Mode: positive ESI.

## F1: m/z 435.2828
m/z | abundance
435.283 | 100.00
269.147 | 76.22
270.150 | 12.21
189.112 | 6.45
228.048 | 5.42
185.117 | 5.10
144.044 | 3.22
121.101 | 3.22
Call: No annotation. It comes off at 3.6 min.

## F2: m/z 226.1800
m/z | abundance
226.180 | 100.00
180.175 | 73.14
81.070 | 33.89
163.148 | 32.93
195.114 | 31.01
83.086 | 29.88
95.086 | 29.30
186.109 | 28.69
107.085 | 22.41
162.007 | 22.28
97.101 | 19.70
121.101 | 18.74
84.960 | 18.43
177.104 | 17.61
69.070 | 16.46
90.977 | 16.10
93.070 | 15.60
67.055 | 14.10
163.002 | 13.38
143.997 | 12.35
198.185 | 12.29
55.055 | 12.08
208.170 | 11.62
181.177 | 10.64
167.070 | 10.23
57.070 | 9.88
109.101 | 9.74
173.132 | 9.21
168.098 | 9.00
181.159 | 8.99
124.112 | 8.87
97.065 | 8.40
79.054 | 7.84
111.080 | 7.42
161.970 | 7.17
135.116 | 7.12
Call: Ion formula C13H24NO2+; adduct and structure open. (p = 1.00). It comes off at 3.7 min.
Peak assignments: m/z 55.055 C4H7+ (C9H17NO2 lost); m/z 57.070 C4H9+ (C9H15NO2 lost); m/z 67.055 C5H7+ (C8H17NO2 lost); m/z 69.070 C5H9+ (C8H15NO2 lost); m/z 79.054 C6H7+ (C7H17NO2 lost); m/z 81.070 C6H9+ (C7H15NO2 lost); m/z 83.086 C6H11+ (C7H13NO2 lost); m/z 93.070 C7H9+ (C6H15NO2 lost); m/z 95.086 C7H11+ (C6H13NO2 lost); m/z 97.065 C6H9O+ (C7H15NO lost); m/z 97.101 C7H13+ (C6H11NO2 lost); m/z 107.085 C8H11+ (C5H13NO2 lost); m/z 109.101 C8H13+ (C5H11NO2 lost); m/z 111.080 C7H11O+ (C6H13NO lost); m/z 121.101 C9H13+ (C4H11NO2 lost); m/z 124.112 C8H14N+ (C5H10O2 lost); m/z 135.116 C10H15+ (C3H9NO2 lost); m/z 163.148 C12H19+ (CH5NO2 lost); m/z 173.132 C13H17+ (2 H2O + NH3 lost); m/z 180.175 C12H22N+ (CH2O2 lost); m/z 181.159 C12H21O+ (CH3NO lost); m/z 198.185 C12H24NO+ (CO lost); m/z 208.170 C13H22NO+ (H2O lost); m/z 226.180 precursor

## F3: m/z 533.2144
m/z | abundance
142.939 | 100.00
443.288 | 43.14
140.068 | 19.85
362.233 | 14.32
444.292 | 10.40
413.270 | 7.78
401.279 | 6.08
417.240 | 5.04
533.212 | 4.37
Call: No annotation. It comes off at 3.8 min.

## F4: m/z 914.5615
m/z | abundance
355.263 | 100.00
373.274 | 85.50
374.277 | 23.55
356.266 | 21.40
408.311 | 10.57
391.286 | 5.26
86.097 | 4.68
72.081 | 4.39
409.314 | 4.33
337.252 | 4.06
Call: Not annotated. It comes off at 4.1 min.

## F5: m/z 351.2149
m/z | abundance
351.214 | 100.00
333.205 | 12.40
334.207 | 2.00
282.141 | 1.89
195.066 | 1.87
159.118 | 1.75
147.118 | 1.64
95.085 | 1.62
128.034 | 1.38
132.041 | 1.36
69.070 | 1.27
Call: Tentative composition C20H31O5+. (p = 0.69). It comes off at 4.1 min.
Structure candidates for C20H30O5 [M+H]+, most likely first: CC1COC2C1C13COC4CC(C(C)(C)C)C5(CCOC5O1)C43C2O, p=10%; not listed, p=90%
Peak assignments: m/z 69.070 C5H9+; m/z 95.085 C7H11+; m/z 147.118 C11H15+; m/z 159.118 C12H15+ (C8H16O5 lost); m/z 195.066 C10H11O4+ (C10H20O lost); m/z 333.205 C20H29O4+ (H2O lost); m/z 351.214 precursor

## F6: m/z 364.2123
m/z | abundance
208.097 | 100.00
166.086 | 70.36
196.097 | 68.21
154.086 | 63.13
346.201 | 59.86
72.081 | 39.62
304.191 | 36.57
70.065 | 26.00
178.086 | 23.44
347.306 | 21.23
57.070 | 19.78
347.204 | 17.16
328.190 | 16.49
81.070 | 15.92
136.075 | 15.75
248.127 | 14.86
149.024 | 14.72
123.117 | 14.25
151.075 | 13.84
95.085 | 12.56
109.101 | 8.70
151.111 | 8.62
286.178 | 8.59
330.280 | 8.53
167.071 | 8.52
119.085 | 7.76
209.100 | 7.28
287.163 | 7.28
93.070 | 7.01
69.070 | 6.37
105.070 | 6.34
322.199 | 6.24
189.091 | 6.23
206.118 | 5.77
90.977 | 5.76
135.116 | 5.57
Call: Ion C20H30NO5+, likely [M+H]+ of C20H29NO5; structure open. (p = 0.75). It comes off at 4.1 min.
Peak assignments: m/z 57.070 C4H9+; m/z 69.070 C5H9+; m/z 70.065 C4H8N+; m/z 72.081 C4H10N+; m/z 81.070 C6H9+; m/z 93.070 C7H9+; m/z 95.085 C7H11+; m/z 105.070 C8H9+; m/z 109.101 C8H13+; m/z 119.085 C9H11+; m/z 123.117 C9H15+; m/z 135.116 C10H15+; m/z 136.075 C8H10NO+; m/z 149.024 C8H5O3+; m/z 151.075 C9H11O2+; m/z 151.111 C10H15O+; m/z 154.086 C8H12NO2+; m/z 166.086 C9H12NO2+ (C11H18O3 lost); m/z 167.071 C9H11O3+ (C11H19NO2 lost); m/z 178.086 C10H12NO2+ (C10H18O3 lost); m/z 189.091 C12H13O2+ (C8H17NO3 lost); m/z 196.097 C10H14NO3+ (C10H16O2 lost); m/z 206.118 C12H16NO2+ (C8H14O3 lost); m/z 208.097 C11H14NO3+ (C9H16O2 lost); m/z 248.127 C14H18NO3+ (C6H12O2 lost); m/z 287.163 C18H23O3+ (C2H7NO2 lost); m/z 304.191 C18H26NO3+ (C2H4O2 lost); m/z 322.199 C18H28NO4+ (C2H2O lost); m/z 328.190 C20H26NO3+ (2 H2O lost); m/z 346.201 C20H28NO4+ (H2O lost)

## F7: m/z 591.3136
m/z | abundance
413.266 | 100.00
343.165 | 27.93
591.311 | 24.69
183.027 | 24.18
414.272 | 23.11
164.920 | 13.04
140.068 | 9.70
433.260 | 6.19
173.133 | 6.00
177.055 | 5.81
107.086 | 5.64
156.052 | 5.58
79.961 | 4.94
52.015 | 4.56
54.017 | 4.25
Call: Ion C30H48NaO10+, likely [M+Na]+ of C30H48O10; structure open. (p = 0.91). It comes off at 4.2 min.
Peak assignments: m/z 107.086 C8H11+; m/z 173.133 C13H17+; m/z 177.055 C10H9O3+; m/z 183.027 C6H8NaO5+; m/z 433.260 C25H37O6+ (C5H11NaO4 lost); m/z 591.311 precursor

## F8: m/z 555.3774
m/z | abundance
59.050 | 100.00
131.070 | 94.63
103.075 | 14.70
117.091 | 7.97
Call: Ion formula C27H55O11+; adduct and structure open. (p = 0.96). It comes off at 4.3 min.
Peak assignments: m/z 59.050 C3H7O+; m/z 103.075 C5H11O2+; m/z 117.091 C6H13O2+; m/z 131.070 C6H11O3+

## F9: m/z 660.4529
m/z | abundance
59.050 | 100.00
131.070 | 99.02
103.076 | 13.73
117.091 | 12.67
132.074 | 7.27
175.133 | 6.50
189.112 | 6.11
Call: No confident match or formula. It comes off at 4.4 min.

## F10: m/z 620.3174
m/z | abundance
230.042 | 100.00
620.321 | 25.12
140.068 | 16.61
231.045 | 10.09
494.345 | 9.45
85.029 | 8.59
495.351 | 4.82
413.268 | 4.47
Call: No annotation. It comes off at 4.5 min.

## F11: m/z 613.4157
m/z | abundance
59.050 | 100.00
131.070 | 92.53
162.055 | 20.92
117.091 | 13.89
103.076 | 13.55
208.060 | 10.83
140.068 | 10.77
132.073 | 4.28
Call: Ion formula C30H61O12+; adduct and structure open. Another ion of the same compound would help confirm this. (p = 0.95). It comes off at 4.6 min.
Peak assignments: m/z 59.050 C3H7O+; m/z 103.076 C5H11O2+; m/z 117.091 C6H13O2+; m/z 131.070 C6H11O3+

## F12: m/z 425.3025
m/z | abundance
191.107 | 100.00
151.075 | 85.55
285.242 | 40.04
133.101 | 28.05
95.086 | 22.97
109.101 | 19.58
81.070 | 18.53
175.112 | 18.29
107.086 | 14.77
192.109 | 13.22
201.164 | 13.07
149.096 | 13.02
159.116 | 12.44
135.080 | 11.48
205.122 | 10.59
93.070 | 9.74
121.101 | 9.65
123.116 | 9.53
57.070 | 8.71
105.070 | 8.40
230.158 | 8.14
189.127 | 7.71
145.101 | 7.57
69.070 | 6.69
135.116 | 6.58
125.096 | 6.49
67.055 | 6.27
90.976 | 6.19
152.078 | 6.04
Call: Ion formula C28H41O3+; adduct and structure open. (p = 0.99). It comes off at 4.8 min.
Peak assignments: m/z 57.070 C4H9+; m/z 67.055 C5H7+; m/z 69.070 C5H9+; m/z 81.070 C6H9+; m/z 93.070 C7H9+; m/z 95.086 C7H11+; m/z 105.070 C8H9+; m/z 107.086 C8H11+; m/z 109.101 C8H13+; m/z 121.101 C9H13+; m/z 123.116 C9H15+; m/z 125.096 C8H13O+; m/z 133.101 C10H13+; m/z 135.080 C9H11O+; m/z 135.116 C10H15+; m/z 145.101 C11H13+; m/z 149.096 C10H13O+; m/z 151.075 C9H11O2+; m/z 159.116 C12H15+; m/z 175.112 C12H15O+; m/z 189.127 C13H17O+; m/z 191.107 C12H15O2+; m/z 201.164 C15H21+; m/z 205.122 C13H17O2+; m/z 285.242 C17H33O3+ (C11H8 lost)

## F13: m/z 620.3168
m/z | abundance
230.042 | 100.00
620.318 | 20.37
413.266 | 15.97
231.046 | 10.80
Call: No confident match or formula. It comes off at 4.9 min.

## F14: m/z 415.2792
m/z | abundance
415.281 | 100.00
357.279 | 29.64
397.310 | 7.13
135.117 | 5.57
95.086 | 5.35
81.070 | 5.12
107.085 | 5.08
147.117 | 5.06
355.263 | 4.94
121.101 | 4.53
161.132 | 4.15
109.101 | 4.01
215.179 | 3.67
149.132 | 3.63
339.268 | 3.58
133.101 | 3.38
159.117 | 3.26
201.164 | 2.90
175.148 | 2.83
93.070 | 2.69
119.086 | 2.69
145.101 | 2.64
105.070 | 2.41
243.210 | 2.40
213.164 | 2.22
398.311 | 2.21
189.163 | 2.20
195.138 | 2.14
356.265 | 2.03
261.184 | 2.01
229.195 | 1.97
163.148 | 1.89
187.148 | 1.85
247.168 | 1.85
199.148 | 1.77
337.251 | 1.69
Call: Ion formula C24H40NaO4+; adduct and structure open. Likely class: Steroids and steroid derivatives. (p = 1.00). It comes off at 4.9 min.
Peak assignments: m/z 81.070 C6H9+; m/z 93.070 C7H9+; m/z 95.086 C7H11+; m/z 105.070 C8H9+; m/z 107.085 C8H11+; m/z 109.101 C8H13+; m/z 119.086 C9H11+; m/z 121.101 C9H13+; m/z 133.101 C10H13+; m/z 135.117 C10H15+; m/z 145.101 C11H13+; m/z 147.117 C11H15+; m/z 149.132 C11H17+; m/z 159.117 C12H15+; m/z 161.132 C12H17+; m/z 163.148 C12H19+; m/z 175.148 C13H19+; m/z 187.148 C14H19+; m/z 189.163 C14H21+; m/z 195.138 C12H19O2+; m/z 199.148 C15H19+; m/z 201.164 C15H21+; m/z 213.164 C16H21+; m/z 215.179 C16H23+; m/z 229.195 C17H25+ (C7H15NaO4 lost); m/z 243.210 C18H27+ (C6H13NaO4 lost); m/z 339.268 C24H35O+ (H5NaO3 lost); m/z 415.281 precursor

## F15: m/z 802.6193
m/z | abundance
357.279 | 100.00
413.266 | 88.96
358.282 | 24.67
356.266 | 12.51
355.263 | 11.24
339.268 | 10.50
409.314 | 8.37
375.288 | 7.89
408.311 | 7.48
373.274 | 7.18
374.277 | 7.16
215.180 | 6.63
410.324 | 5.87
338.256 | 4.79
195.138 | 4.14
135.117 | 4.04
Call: Ion formula C48H84NO8+; adduct and structure open. Another ion of the same compound would help confirm this. (p = 0.96). It comes off at 5.0 min.
Peak assignments: m/z 135.117 C10H15+; m/z 195.138 C12H19O2+; m/z 215.180 C16H23+; m/z 338.256 C16H36NO6+; m/z 339.268 C24H35O+; m/z 355.263 C24H35O2+; m/z 357.279 C24H37O2+; m/z 373.274 C24H37O3+; m/z 375.288 C24H39O3+; m/z 408.311 C24H42NO4+; m/z 409.314 C21H45O7+; m/z 410.324 C24H44NO4+; m/z 413.266 C26H37O4+

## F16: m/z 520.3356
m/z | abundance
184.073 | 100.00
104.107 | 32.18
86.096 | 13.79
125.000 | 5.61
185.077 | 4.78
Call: [M+H]+ of LPC 18:2, C26H50NO7P; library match, given at the level the spectrum supports. It comes off at 5.0 min.
Peak assignments: m/z 86.096 C5H12N+; m/z 104.107 C5H14NO+; m/z 125.000 C2H6O4P+; m/z 184.073 C5H15NO4P+

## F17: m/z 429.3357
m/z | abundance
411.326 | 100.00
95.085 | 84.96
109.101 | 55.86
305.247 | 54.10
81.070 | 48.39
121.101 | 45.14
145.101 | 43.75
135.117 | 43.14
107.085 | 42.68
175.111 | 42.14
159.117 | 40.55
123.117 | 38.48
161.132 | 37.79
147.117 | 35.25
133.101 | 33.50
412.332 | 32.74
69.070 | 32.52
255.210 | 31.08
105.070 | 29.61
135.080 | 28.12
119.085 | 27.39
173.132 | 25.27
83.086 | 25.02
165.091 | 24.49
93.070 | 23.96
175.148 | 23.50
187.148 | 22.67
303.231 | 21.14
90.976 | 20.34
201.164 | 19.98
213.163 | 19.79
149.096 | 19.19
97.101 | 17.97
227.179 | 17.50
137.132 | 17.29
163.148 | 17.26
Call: Ion formula C28H45O3+; adduct and structure open. (p = 1.00). It comes off at 5.1 min.
Peak assignments: m/z 69.070 C5H9+; m/z 81.070 C6H9+; m/z 83.086 C6H11+; m/z 93.070 C7H9+; m/z 95.085 C7H11+; m/z 97.101 C7H13+; m/z 105.070 C8H9+; m/z 107.085 C8H11+; m/z 109.101 C8H13+; m/z 119.085 C9H11+; m/z 121.101 C9H13+; m/z 123.117 C9H15+; m/z 133.101 C10H13+; m/z 135.080 C9H11O+; m/z 135.117 C10H15+; m/z 137.132 C10H17+; m/z 145.101 C11H13+; m/z 147.117 C11H15+; m/z 149.096 C10H13O+; m/z 159.117 C12H15+; m/z 161.132 C12H17+; m/z 163.148 C12H19+; m/z 165.091 C10H13O2+; m/z 173.132 C13H17+; m/z 175.111 C12H15O+; m/z 175.148 C13H19+; m/z 187.148 C14H19+; m/z 201.164 C15H21+; m/z 213.163 C16H21+; m/z 227.179 C17H23+; m/z 255.210 C19H27+ (C9H18O3 lost); m/z 303.231 C20H31O2+ (C8H14O lost); m/z 305.247 C20H33O2+ (C8H12O lost); m/z 411.326 C28H43O2+ (H2O lost); m/z 412.332 C28H44O2+•

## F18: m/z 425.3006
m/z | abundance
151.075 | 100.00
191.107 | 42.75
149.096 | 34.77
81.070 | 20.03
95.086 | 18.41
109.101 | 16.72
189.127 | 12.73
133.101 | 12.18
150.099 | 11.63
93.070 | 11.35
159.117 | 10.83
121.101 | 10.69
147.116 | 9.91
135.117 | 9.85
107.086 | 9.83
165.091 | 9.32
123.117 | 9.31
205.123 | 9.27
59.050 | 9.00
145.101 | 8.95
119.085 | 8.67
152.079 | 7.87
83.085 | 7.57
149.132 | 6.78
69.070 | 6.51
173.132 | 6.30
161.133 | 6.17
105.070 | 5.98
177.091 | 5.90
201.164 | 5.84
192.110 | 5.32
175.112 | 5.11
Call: Ion formula C28H41O3+; adduct and structure open. Likely class: Prenol lipids. (p = 1.00). It comes off at 5.1 min.
Peak assignments: m/z 59.050 C3H7O+; m/z 69.070 C5H9+; m/z 81.070 C6H9+; m/z 83.085 C6H11+; m/z 93.070 C7H9+; m/z 95.086 C7H11+; m/z 105.070 C8H9+; m/z 107.086 C8H11+; m/z 109.101 C8H13+; m/z 119.085 C9H11+; m/z 121.101 C9H13+; m/z 123.117 C9H15+; m/z 133.101 C10H13+; m/z 135.117 C10H15+; m/z 145.101 C11H13+; m/z 147.116 C11H15+; m/z 149.096 C10H13O+; m/z 149.132 C11H17+; m/z 151.075 C9H11O2+; m/z 159.117 C12H15+; m/z 161.133 C12H17+; m/z 165.091 C10H13O2+; m/z 173.132 C13H17+; m/z 175.112 C12H15O+; m/z 177.091 C11H13O2+; m/z 189.127 C13H17O+; m/z 191.107 C12H15O2+; m/z 201.164 C15H21+; m/z 205.123 C13H17O2+

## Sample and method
Source: Mus musculus
Mass spectrometer: Q Exactive
Strain: C57BL/6N
Method: C18 UHPLC, Q Exactive, positive mode
Material: feces
Dataset: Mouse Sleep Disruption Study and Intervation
Keywords: Sleep Disruption
Repository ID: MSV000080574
